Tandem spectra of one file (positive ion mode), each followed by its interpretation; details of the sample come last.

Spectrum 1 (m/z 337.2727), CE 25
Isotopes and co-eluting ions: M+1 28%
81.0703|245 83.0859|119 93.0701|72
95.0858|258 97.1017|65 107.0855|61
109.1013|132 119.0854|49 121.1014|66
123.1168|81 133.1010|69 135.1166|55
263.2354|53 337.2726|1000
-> Composition C21H37O3+; not identified further. May be an in-source fragment. Confidence 1.00. RT 9.6 min.
Peak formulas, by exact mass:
  81.0703 C6H9+
  83.0859 C6H11+
  93.0701 C7H9+
  95.0858 C7H11+
  97.1017 C7H13+
  107.0855 C8H11+
  109.1013 C8H13+
  119.0854 C9H11+
  121.1014 C9H13+
  123.1168 C9H15+
  133.1010 C10H13+
  135.1166 C10H15+
  337.2726 C21H37O3+ precursor

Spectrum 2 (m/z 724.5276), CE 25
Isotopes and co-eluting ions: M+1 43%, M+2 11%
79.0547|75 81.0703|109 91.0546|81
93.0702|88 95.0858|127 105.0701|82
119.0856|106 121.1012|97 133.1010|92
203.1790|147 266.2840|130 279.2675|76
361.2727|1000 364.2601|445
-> Composition C41H75NO7P+; not identified further. Confidence 1.00. RT 9.6 min.
Peak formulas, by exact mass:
  79.0547 C6H7+
  81.0703 C6H9+
  91.0546 C7H7+
  93.0702 C7H9+
  95.0858 C7H11+
  105.0701 C8H9+
  119.0856 C9H11+
  121.1012 C9H13+
  133.1010 C10H13+
  203.1790 C15H23+
  266.2840 C18H36N+
  279.2675 C19H35O+
  361.2727 C23H37O3+
  364.2601 C18H39NO4P+

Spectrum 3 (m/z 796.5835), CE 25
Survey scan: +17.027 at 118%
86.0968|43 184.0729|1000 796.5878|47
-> Composition C45H83NO8P+; not identified further. Class: Glycerophospholipids. Confidence 1.00. RT 9.6 min.
Peak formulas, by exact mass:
  86.0968 C5H12N+
  184.0729 C5H15NO4P+
  796.5878 C45H83NO8P+ precursor

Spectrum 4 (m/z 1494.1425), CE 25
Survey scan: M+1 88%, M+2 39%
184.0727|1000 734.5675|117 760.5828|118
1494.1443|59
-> Unknown. RT 9.6 min.

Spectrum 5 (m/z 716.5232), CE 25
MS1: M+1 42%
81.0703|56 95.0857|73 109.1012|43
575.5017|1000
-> phosphatidylethanolamine; PE 34:2; C39H74NO8P; [M+H]+. RT 9.6 min.
Peak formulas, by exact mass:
  81.0703 C6H9+
  95.0857 C7H11+
  109.1012 C8H13+
  575.5017 C37H67O4+

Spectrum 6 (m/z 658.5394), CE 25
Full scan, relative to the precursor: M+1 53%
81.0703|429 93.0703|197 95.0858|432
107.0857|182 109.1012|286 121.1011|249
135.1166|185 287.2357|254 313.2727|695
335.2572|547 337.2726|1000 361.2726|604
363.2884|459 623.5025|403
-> DG 38:6, C41H68O5, [M+NH4]+; diacylglycerol by its class-specific fragments. Only the total of carbons and double bonds is known. RT 9.6 min.
Peak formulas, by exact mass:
  81.0703 C6H9+
  93.0703 C7H9+
  95.0858 C7H11+
  107.0857 C8H11+
  109.1012 C8H13+
  121.1011 C9H13+
  135.1166 C10H15+
  335.2572 C21H35O3+
  363.2884 C23H39O3+
  623.5025 C41H67O4+ loss of H2O + NH3

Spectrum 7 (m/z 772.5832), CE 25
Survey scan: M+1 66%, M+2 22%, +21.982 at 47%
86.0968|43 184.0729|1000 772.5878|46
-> Composition C43H83NO8P+; not identified further. Confidence 1.00. RT 9.6 min.
Peak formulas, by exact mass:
  86.0968 C5H12N+
  184.0729 C5H15NO4P+
  772.5878 C43H83NO8P+ precursor

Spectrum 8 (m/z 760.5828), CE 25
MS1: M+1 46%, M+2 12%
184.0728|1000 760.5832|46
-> Likely formula C42H82NO8P ([M+H]+, ion C42H83NO8P+). Confidence 0.94. RT 9.6 min.
Peak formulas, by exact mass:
  184.0728 C5H15NO4P+
  760.5832 C42H83NO8P+ precursor

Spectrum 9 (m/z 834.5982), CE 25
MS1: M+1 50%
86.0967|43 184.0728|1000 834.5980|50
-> Likely formula C48H84NO8P ([M+H]+, ion C48H85NO8P+). Confidence 1.00. RT 9.6 min.
Peak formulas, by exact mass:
  86.0967 C5H12N+
  184.0728 C5H15NO4P+
  834.5980 C48H85NO8P+ precursor

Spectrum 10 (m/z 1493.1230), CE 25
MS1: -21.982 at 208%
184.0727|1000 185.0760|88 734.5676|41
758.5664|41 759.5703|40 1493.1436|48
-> Not annotated. RT 9.6 min.

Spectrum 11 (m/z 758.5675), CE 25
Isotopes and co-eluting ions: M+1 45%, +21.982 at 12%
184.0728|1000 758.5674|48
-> Lipid PC 34:2 (C42H80NO8P, [M+H]+); chains and positions are not fixed. Confidence 0.99. RT 9.6 min.
Peak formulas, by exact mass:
  184.0728 C5H15NO4P+
  758.5674 C42H81NO8P+ precursor

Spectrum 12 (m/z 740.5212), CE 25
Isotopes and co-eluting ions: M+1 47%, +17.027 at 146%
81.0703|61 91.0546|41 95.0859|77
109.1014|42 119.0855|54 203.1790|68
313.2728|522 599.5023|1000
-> PE 36:4, C41H74NO8P, [M+H]+; phosphatidylethanolamine by its class-specific fragments. Sum composition; the individual chains are not resolved. RT 9.6 min.
Peak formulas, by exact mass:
  81.0703 C6H9+
  91.0546 C7H7+
  95.0859 C7H11+
  109.1014 C8H13+
  119.0855 C9H11+
  203.1790 C15H23+
  599.5023 C39H67O4+

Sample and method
Organism: Mus musculus
Mass spectrometer: Thermo Q Exactive Plus Orbitrap
Treatment: 24 h fasting, no NAC
Method: positive mode, reversed phase C18
Genotype: wild type
Material: liver
Dataset: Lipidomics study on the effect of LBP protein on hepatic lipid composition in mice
